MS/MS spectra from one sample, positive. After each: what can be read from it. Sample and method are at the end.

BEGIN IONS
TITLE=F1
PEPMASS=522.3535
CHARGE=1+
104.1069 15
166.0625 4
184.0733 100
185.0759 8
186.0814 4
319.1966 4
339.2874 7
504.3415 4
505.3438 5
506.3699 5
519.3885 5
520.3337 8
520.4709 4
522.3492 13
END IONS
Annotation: lysophosphatidylcholine; LPC 18:1; C26H52NO7P; [M+H]+. RT 721 s.
Peak assignments: 522.3492 = C26H53NO7P+ precursor; 339.2874 = C21H39O3+; 184.0733 = C5H15NO4P+; 104.1069 = C5H14NO+

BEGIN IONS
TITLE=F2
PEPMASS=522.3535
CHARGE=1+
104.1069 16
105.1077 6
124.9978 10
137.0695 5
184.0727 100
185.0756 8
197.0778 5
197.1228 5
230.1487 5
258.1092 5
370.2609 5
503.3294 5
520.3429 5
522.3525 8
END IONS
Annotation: Lipid: LPC 18:1 (C26H52NO7P, [M+H]+). RT 722 s.
Peak assignments: 522.3525 = C26H53NO7P+ precursor; 258.1092 = C8H21NO6P+; 184.0727 = C5H15NO4P+; 104.1069 = C5H14NO+

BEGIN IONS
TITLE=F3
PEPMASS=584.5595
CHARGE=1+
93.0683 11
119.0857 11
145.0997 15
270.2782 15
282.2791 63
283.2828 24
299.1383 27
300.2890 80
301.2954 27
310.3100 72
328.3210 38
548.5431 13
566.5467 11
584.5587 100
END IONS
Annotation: The ion is C36H74NO4+. (p = 0.93). RT 726 s.
Peak assignments: 584.5587 = C36H74NO4+ precursor; 566.5467 = C36H72NO3+ loss of H2O; 328.3210 = C20H42NO2+; 310.3100 = C20H40NO+; 300.2890 = C18H38NO2+; 282.2791 = C18H36NO+; 270.2782 = C17H36NO+; 145.0997 = C11H13+; 119.0857 = C9H11+

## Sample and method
Organism or sample type: Mus musculus
Acquired on: maXis
Preparation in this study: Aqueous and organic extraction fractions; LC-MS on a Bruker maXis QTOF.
Extract: aqueous
Title: Mouse dataset
Keywords: Mouse
Accession: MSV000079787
